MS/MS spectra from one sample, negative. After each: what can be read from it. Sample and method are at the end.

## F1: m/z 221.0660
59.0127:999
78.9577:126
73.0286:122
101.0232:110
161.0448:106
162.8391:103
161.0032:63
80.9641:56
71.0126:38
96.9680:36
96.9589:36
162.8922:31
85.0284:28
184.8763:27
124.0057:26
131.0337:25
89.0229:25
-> Ion formula C8H13O7-; adduct and structure open.
Annotated peaks: m/z 59.0127 C2H3O2- | m/z 73.0286 C3H5O2- | m/z 101.0232 C4H5O3- | m/z 161.0448 C6H9O5- (C2H4O2 lost)

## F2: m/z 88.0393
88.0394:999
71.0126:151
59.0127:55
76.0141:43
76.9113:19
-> Ion C3H6NO2-, likely [M-H]- of C3H7NO2; structure open.
Annotated peaks: m/z 59.0127 C2H3O2- (CH3N lost) | m/z 71.0126 C3H3O2- (NH3 lost) | m/z 88.0394 C3H6NO2- (precursor)
Possible structures for C3H7NO2 [M-H]- (probability): 0.16 Alanine, CC(N)C(=O)O | 0.13 beta-Alanine, NCCC(=O)O | 0.71 something else

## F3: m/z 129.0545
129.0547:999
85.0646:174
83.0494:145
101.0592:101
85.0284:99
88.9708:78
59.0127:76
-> Ion formula C6H9O3-; adduct and structure open.
Annotated peaks: m/z 59.0127 C2H3O2- (C4H6O lost) | m/z 83.0494 C5H7O- (CH2O2 lost) | m/z 85.0284 C4H5O2- (C2H4O lost) | m/z 85.0646 C5H9O- (CO2 lost) | m/z 101.0592 C5H9O2- (CO lost) | m/z 129.0547 C6H9O3- (precursor)

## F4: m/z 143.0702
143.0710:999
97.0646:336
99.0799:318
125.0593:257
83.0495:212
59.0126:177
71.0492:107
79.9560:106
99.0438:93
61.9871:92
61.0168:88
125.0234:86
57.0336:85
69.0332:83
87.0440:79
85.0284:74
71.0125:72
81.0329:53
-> Ion formula C7H11O3-; adduct and structure open.
Annotated peaks: m/z 57.0336 C3H5O- (C4H6O2 lost) | m/z 59.0126 C2H3O2- (C5H8O lost) | m/z 69.0332 C4H5O- (C3H6O2 lost) | m/z 71.0125 C3H3O2- (C4H8O lost) | m/z 71.0492 C4H7O- (C3H4O2 lost) | m/z 81.0329 C5H5O- (C2H6O2 lost) | m/z 83.0495 C5H7O- (C2H4O2 lost) | m/z 85.0284 C4H5O2- (C3H6O lost) | m/z 87.0440 C4H7O2- (C3H4O lost) | m/z 97.0646 C6H9O- (CH2O2 lost) | m/z 99.0438 C5H7O2- (C2H4O lost) | m/z 99.0799 C6H11O- (CO2 lost) | m/z 125.0593 C7H9O2- (H2O lost) | m/z 143.0710 C7H11O3- (precursor)

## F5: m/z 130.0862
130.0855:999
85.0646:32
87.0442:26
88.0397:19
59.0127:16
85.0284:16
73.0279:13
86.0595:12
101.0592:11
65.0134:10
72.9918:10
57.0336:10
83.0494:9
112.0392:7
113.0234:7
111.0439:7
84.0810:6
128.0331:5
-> Ion formula C6H12NO2-; adduct and structure open.
Annotated peaks: m/z 57.0336 C3H5O- (C3H7NO lost) | m/z 59.0127 C2H3O2- (C4H9N lost) | m/z 73.0279 C3H5O2- (C3H7N lost) | m/z 83.0494 C5H7O- (CH5NO lost) | m/z 84.0810 C5H10N- (CH2O2 lost) | m/z 85.0284 C4H5O2- (C2H7N lost) | m/z 85.0646 C5H9O- (CH3NO lost) | m/z 86.0595 C4H8NO- (C2H4O lost) | m/z 87.0442 C4H7O2- (C2H5N lost) | m/z 88.0397 C3H6NO2- (C3H6 lost) | m/z 101.0592 C5H9O2- (CH3N lost) | m/z 130.0855 C6H12NO2- (precursor)

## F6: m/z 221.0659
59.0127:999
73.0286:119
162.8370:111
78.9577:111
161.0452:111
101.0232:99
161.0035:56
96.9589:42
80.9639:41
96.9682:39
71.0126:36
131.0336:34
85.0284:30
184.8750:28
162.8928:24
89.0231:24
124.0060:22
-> Ion formula C8H13O7-; adduct and structure open.
Annotated peaks: m/z 59.0127 C2H3O2- | m/z 73.0286 C3H5O2- | m/z 101.0232 C4H5O3-

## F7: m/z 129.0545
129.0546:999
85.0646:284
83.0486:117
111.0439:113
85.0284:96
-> Ion formula C6H9O3-; adduct and structure open.
Annotated peaks: m/z 83.0486 C5H7O- (CH2O2 lost) | m/z 85.0284 C4H5O2- (C2H4O lost) | m/z 85.0646 C5H9O- (CO2 lost) | m/z 111.0439 C6H7O2- (H2O lost) | m/z 129.0546 C6H9O3- (precursor)

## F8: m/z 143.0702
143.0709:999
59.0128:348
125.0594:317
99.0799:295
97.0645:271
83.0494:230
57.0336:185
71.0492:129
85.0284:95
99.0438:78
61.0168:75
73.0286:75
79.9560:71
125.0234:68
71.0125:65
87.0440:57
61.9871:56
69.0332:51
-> Ion formula C7H11O3-; adduct and structure open.
Annotated peaks: m/z 57.0336 C3H5O- (C4H6O2 lost) | m/z 59.0128 C2H3O2- (C5H8O lost) | m/z 69.0332 C4H5O- (C3H6O2 lost) | m/z 71.0125 C3H3O2- (C4H8O lost) | m/z 71.0492 C4H7O- (C3H4O2 lost) | m/z 73.0286 C3H5O2- (C4H6O lost) | m/z 83.0494 C5H7O- (C2H4O2 lost) | m/z 85.0284 C4H5O2- (C3H6O lost) | m/z 87.0440 C4H7O2- (C3H4O lost) | m/z 97.0645 C6H9O- (CH2O2 lost) | m/z 99.0438 C5H7O2- (C2H4O lost) | m/z 99.0799 C6H11O- (CO2 lost) | m/z 125.0594 C7H9O2- (H2O lost) | m/z 143.0709 C7H11O3- (precursor)

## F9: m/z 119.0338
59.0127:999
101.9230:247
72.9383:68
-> Ion formula C4H7O4-; adduct and structure open.
Annotated peaks: m/z 59.0127 C2H3O2- (C2H4O2 lost)

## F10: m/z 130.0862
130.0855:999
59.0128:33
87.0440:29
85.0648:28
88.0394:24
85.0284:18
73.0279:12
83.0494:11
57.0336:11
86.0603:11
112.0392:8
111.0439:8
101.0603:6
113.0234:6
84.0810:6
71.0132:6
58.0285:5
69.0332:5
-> Ion formula C6H12NO2-; adduct and structure open.
Annotated peaks: m/z 57.0336 C3H5O- (C3H7NO lost) | m/z 58.0285 C2H4NO- (C4H8O lost) | m/z 59.0128 C2H3O2- (C4H9N lost) | m/z 69.0332 C4H5O- (C2H7NO lost) | m/z 71.0132 C3H3O2- (C3H9N lost) | m/z 73.0279 C3H5O2- (C3H7N lost) | m/z 83.0494 C5H7O- (CH5NO lost) | m/z 84.0810 C5H10N- (CH2O2 lost) | m/z 85.0284 C4H5O2- (C2H7N lost) | m/z 85.0648 C5H9O- (CH3NO lost) | m/z 86.0603 C4H8NO- (C2H4O lost) | m/z 87.0440 C4H7O2- (C2H5N lost) | m/z 88.0394 C3H6NO2- (C3H6 lost) | m/z 101.0603 C5H9O2- (CH3N lost) | m/z 130.0855 C6H12NO2- (precursor)

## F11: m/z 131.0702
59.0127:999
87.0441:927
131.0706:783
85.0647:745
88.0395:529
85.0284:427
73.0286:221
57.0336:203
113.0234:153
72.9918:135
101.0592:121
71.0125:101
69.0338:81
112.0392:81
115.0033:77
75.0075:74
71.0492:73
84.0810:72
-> Ion formula C6H11O3-; adduct and structure open.
Annotated peaks: m/z 57.0336 C3H5O- (C3H6O2 lost) | m/z 59.0127 C2H3O2- (C4H8O lost) | m/z 69.0338 C4H5O- (C2H6O2 lost) | m/z 71.0125 C3H3O2- (C3H8O lost) | m/z 71.0492 C4H7O- (C2H4O2 lost) | m/z 72.9918 C2HO3- (C4H10 lost) | m/z 73.0286 C3H5O2- (C3H6O lost) | m/z 75.0075 C2H3O3- (C4H8 lost) | m/z 85.0284 C4H5O2- (C2H6O lost) | m/z 85.0647 C5H9O- (CH2O2 lost) | m/z 87.0441 C4H7O2- (C2H4O lost) | m/z 101.0592 C5H9O2- (CH2O lost) | m/z 131.0706 C6H11O3- (precursor)

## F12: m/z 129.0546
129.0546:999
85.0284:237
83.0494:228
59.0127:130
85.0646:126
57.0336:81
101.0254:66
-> Ion formula C6H9O3-; adduct and structure open.
Annotated peaks: m/z 57.0336 C3H5O- (C3H4O2 lost) | m/z 59.0127 C2H3O2- (C4H6O lost) | m/z 83.0494 C5H7O- (CH2O2 lost) | m/z 85.0284 C4H5O2- (C2H4O lost) | m/z 85.0646 C5H9O- (CO2 lost) | m/z 129.0546 C6H9O3- (precursor)

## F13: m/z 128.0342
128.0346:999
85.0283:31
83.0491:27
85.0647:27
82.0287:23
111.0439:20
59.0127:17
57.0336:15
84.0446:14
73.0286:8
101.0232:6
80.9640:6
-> Ion formula C5H6NO3-; adduct and structure open.
Annotated peaks: m/z 57.0336 C3H5O- (C2HNO2 lost) | m/z 59.0127 C2H3O2- (C3H3NO lost) | m/z 73.0286 C3H5O2- (C2HNO lost) | m/z 82.0287 C4H4NO- (CH2O2 lost) | m/z 84.0446 C4H6NO- (CO2 lost) | m/z 85.0283 C4H5O2- (HNCO lost) | m/z 101.0232 C4H5O3- (HCN lost) | m/z 128.0346 C5H6NO3- (precursor)

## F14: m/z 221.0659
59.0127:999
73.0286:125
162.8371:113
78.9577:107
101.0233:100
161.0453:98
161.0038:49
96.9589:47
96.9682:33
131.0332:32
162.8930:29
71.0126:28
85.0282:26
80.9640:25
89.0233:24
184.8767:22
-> Ion formula C8H13O7-; adduct and structure open.
Annotated peaks: m/z 59.0127 C2H3O2- | m/z 73.0286 C3H5O2- | m/z 101.0233 C4H5O3-

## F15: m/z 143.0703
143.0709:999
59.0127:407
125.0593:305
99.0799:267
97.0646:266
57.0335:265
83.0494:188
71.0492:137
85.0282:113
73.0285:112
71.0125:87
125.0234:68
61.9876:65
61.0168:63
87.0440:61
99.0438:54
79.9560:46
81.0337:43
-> Ion formula C7H11O3-; adduct and structure open.
Annotated peaks: m/z 57.0335 C3H5O- (C4H6O2 lost) | m/z 59.0127 C2H3O2- (C5H8O lost) | m/z 71.0125 C3H3O2- (C4H8O lost) | m/z 71.0492 C4H7O- (C3H4O2 lost) | m/z 73.0285 C3H5O2- (C4H6O lost) | m/z 81.0337 C5H5O- (C2H6O2 lost) | m/z 83.0494 C5H7O- (C2H4O2 lost) | m/z 85.0282 C4H5O2- (C3H6O lost) | m/z 87.0440 C4H7O2- (C3H4O lost) | m/z 97.0646 C6H9O- (CH2O2 lost) | m/z 99.0438 C5H7O2- (C2H4O lost) | m/z 99.0799 C6H11O- (CO2 lost) | m/z 125.0593 C7H9O2- (H2O lost) | m/z 143.0709 C7H11O3- (precursor)

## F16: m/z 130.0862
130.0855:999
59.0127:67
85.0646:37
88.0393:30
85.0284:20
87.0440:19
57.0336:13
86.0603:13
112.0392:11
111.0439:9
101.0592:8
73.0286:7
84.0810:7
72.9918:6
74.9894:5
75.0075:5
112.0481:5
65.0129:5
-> Ion formula C6H12NO2-; adduct and structure open.
Annotated peaks: m/z 57.0336 C3H5O- (C3H7NO lost) | m/z 59.0127 C2H3O2- (C4H9N lost) | m/z 73.0286 C3H5O2- (C3H7N lost) | m/z 84.0810 C5H10N- (CH2O2 lost) | m/z 85.0284 C4H5O2- (C2H7N lost) | m/z 85.0646 C5H9O- (CH3NO lost) | m/z 86.0603 C4H8NO- (C2H4O lost) | m/z 87.0440 C4H7O2- (C2H5N lost) | m/z 88.0393 C3H6NO2- (C3H6 lost) | m/z 101.0592 C5H9O2- (CH3N lost) | m/z 130.0855 C6H12NO2- (precursor)

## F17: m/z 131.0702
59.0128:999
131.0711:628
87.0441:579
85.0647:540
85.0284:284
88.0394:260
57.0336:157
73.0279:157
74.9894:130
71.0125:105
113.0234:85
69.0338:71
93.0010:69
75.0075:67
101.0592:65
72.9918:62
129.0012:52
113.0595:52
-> Ion formula C6H11O3-; adduct and structure open.
Annotated peaks: m/z 57.0336 C3H5O- (C3H6O2 lost) | m/z 59.0128 C2H3O2- (C4H8O lost) | m/z 69.0338 C4H5O- (C2H6O2 lost) | m/z 71.0125 C3H3O2- (C3H8O lost) | m/z 72.9918 C2HO3- (C4H10 lost) | m/z 73.0279 C3H5O2- (C3H6O lost) | m/z 75.0075 C2H3O3- (C4H8 lost) | m/z 85.0284 C4H5O2- (C2H6O lost) | m/z 85.0647 C5H9O- (CH2O2 lost) | m/z 87.0441 C4H7O2- (C2H4O lost) | m/z 101.0592 C5H9O2- (CH2O lost) | m/z 113.0595 C6H9O2- (H2O lost) | m/z 131.0711 C6H11O3- (precursor)

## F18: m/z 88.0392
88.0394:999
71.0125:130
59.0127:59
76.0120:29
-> Ion C3H6NO2-, likely [M-H]- of C3H7NO2; structure open.
Annotated peaks: m/z 59.0127 C2H3O2- (CH3N lost) | m/z 71.0125 C3H3O2- (NH3 lost) | m/z 88.0394 C3H6NO2- (precursor)
Possible structures for C3H7NO2 [M-H]- (probability): 0.16 Alanine, CC(N)C(=O)O | 0.13 beta-Alanine, NCCC(=O)O | 0.71 something else

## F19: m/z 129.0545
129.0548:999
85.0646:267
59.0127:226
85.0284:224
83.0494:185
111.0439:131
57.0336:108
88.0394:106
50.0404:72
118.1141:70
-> Ion formula C6H9O3-; adduct and structure open.
Annotated peaks: m/z 57.0336 C3H5O- (C3H4O2 lost) | m/z 59.0127 C2H3O2- (C4H6O lost) | m/z 83.0494 C5H7O- (CH2O2 lost) | m/z 85.0284 C4H5O2- (C2H4O lost) | m/z 85.0646 C5H9O- (CO2 lost) | m/z 111.0439 C6H7O2- (H2O lost) | m/z 129.0548 C6H9O3- (precursor)

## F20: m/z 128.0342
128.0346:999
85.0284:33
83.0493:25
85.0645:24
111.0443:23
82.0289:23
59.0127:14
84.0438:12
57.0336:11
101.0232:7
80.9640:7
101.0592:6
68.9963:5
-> Ion formula C5H6NO3-; adduct and structure open.
Annotated peaks: m/z 57.0336 C3H5O- (C2HNO2 lost) | m/z 59.0127 C2H3O2- (C3H3NO lost) | m/z 68.9963 C3HO2- (C2H5NO lost) | m/z 82.0289 C4H4NO- (CH2O2 lost) | m/z 84.0438 C4H6NO- (CO2 lost) | m/z 85.0284 C4H5O2- (HNCO lost) | m/z 101.0232 C4H5O3- (HCN lost) | m/z 128.0346 C5H6NO3- (precursor)

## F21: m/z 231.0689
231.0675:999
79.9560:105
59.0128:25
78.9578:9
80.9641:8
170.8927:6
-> Ion C10H15O4S-, likely [M-H]- of C10H16O4S; structure open.
Annotated peaks: m/z 59.0128 C2H3O2- | m/z 80.9641 HO3S- | m/z 231.0675 C10H15O4S- (precursor)
Possible structures for C10H16O4S [M-H]- (probability): 0.22 4,7,7-trimethyl-3-oxobicyclo[2.2.1]heptane-2-sulfonic acid, CC12CCC(C(S(=O)(=O)O)C1=O)C2(C)C | 0.10 5,6,6-trimethyl-3-oxobicyclo[2.2.1]heptane-2-sulfonic acid, CC1C2CC(C(S(=O)(=O)O)C2=O)C1(C)C | 0.04 CC12CCC(CC1=O)C2(C)CS(=O)(=O)O | 0.64 something else

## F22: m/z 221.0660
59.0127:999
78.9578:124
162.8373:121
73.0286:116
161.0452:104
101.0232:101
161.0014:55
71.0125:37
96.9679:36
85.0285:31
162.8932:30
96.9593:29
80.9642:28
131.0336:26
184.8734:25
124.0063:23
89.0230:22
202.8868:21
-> Ion formula C8H13O7-; adduct and structure open.
Annotated peaks: m/z 59.0127 C2H3O2- | m/z 73.0286 C3H5O2- | m/z 101.0232 C4H5O3-

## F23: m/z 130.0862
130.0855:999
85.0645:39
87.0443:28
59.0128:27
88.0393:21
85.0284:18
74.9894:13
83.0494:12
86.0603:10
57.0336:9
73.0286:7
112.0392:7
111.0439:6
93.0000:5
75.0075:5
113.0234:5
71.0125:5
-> Ion formula C6H12NO2-; adduct and structure open.
Annotated peaks: m/z 57.0336 C3H5O- (C3H7NO lost) | m/z 59.0128 C2H3O2- (C4H9N lost) | m/z 71.0125 C3H3O2- (C3H9N lost) | m/z 73.0286 C3H5O2- (C3H7N lost) | m/z 83.0494 C5H7O- (CH5NO lost) | m/z 85.0284 C4H5O2- (C2H7N lost) | m/z 85.0645 C5H9O- (CH3NO lost) | m/z 86.0603 C4H8NO- (C2H4O lost) | m/z 87.0443 C4H7O2- (C2H5N lost) | m/z 88.0393 C3H6NO2- (C3H6 lost) | m/z 130.0855 C6H12NO2- (precursor)

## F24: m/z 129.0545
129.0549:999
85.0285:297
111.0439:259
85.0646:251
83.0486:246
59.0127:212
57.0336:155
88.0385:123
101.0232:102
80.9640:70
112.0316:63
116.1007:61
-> Ion formula C6H9O3-; adduct and structure open.
Annotated peaks: m/z 57.0336 C3H5O- (C3H4O2 lost) | m/z 59.0127 C2H3O2- (C4H6O lost) | m/z 83.0486 C5H7O- (CH2O2 lost) | m/z 85.0285 C4H5O2- (C2H4O lost) | m/z 85.0646 C5H9O- (CO2 lost) | m/z 101.0232 C4H5O3- (C2H4 lost) | m/z 111.0439 C6H7O2- (H2O lost) | m/z 129.0549 C6H9O3- (precursor)

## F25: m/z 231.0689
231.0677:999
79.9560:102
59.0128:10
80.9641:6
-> Ion C10H15O4S-, likely [M-H]- of C10H16O4S; structure open.
Annotated peaks: m/z 59.0128 C2H3O2- | m/z 80.9641 HO3S- | m/z 231.0677 C10H15O4S- (precursor)
Possible structures for C10H16O4S [M-H]- (probability): 0.22 4,7,7-trimethyl-3-oxobicyclo[2.2.1]heptane-2-sulfonic acid, CC12CCC(C(S(=O)(=O)O)C1=O)C2(C)C | 0.10 5,6,6-trimethyl-3-oxobicyclo[2.2.1]heptane-2-sulfonic acid, CC1C2CC(C(S(=O)(=O)O)C2=O)C1(C)C | 0.04 CC12CCC(CC1=O)C2(C)CS(=O)(=O)O | 0.64 something else

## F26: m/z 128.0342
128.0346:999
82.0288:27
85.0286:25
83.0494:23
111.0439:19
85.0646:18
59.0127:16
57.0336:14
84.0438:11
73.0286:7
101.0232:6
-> Ion formula C5H6NO3-; adduct and structure open.
Annotated peaks: m/z 57.0336 C3H5O- (C2HNO2 lost) | m/z 59.0127 C2H3O2- (C3H3NO lost) | m/z 73.0286 C3H5O2- (C2HNO lost) | m/z 82.0288 C4H4NO- (CH2O2 lost) | m/z 84.0438 C4H6NO- (CO2 lost) | m/z 85.0286 C4H5O2- (HNCO lost) | m/z 101.0232 C4H5O3- (HCN lost) | m/z 128.0346 C5H6NO3- (precursor)

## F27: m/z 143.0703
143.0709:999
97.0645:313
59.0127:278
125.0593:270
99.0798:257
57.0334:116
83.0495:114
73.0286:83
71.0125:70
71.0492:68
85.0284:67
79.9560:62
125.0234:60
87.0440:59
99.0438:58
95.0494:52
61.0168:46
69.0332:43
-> Ion formula C7H11O3-; adduct and structure open.
Annotated peaks: m/z 57.0334 C3H5O- (C4H6O2 lost) | m/z 59.0127 C2H3O2- (C5H8O lost) | m/z 69.0332 C4H5O- (C3H6O2 lost) | m/z 71.0125 C3H3O2- (C4H8O lost) | m/z 71.0492 C4H7O- (C3H4O2 lost) | m/z 73.0286 C3H5O2- (C4H6O lost) | m/z 83.0495 C5H7O- (C2H4O2 lost) | m/z 85.0284 C4H5O2- (C3H6O lost) | m/z 87.0440 C4H7O2- (C3H4O lost) | m/z 95.0494 C6H7O- (CH4O2 lost) | m/z 97.0645 C6H9O- (CH2O2 lost) | m/z 99.0438 C5H7O2- (C2H4O lost) | m/z 99.0798 C6H11O- (CO2 lost) | m/z 125.0593 C7H9O2- (H2O lost) | m/z 143.0709 C7H11O3- (precursor)

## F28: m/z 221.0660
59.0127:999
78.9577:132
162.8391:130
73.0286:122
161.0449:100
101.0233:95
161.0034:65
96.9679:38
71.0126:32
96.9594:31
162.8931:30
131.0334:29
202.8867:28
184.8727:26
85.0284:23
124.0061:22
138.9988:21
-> Ion formula C8H13O7-; adduct and structure open.
Annotated peaks: m/z 59.0127 C2H3O2- | m/z 73.0286 C3H5O2- | m/z 101.0233 C4H5O3- | m/z 161.0449 C6H9O5- (C2H4O2 lost)

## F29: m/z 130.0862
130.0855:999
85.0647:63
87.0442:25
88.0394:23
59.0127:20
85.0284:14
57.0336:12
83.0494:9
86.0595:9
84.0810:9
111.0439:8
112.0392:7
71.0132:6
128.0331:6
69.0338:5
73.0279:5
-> Ion formula C6H12NO2-; adduct and structure open.
Annotated peaks: m/z 57.0336 C3H5O- (C3H7NO lost) | m/z 59.0127 C2H3O2- (C4H9N lost) | m/z 69.0338 C4H5O- (C2H7NO lost) | m/z 71.0132 C3H3O2- (C3H9N lost) | m/z 73.0279 C3H5O2- (C3H7N lost) | m/z 83.0494 C5H7O- (CH5NO lost) | m/z 84.0810 C5H10N- (CH2O2 lost) | m/z 85.0284 C4H5O2- (C2H7N lost) | m/z 85.0647 C5H9O- (CH3NO lost) | m/z 86.0595 C4H8NO- (C2H4O lost) | m/z 87.0442 C4H7O2- (C2H5N lost) | m/z 88.0394 C3H6NO2- (C3H6 lost) | m/z 130.0855 C6H12NO2- (precursor)

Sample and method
Source given for the study: Rattus norvegicus
MS platform: Thermo Q Exactive HF-X Orbitrap
Preparation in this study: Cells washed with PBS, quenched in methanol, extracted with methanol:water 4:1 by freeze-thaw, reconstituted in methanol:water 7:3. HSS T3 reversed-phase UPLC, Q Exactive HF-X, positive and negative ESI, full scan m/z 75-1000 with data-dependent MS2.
Method: negative ion mode, reversed phase HSS T3
Run details: material: Rat H9C2 cell line; chromatography: Reversed phase; ACQUITY UPLC HSS T3 (100 x 2.1mm,1.8um)
Data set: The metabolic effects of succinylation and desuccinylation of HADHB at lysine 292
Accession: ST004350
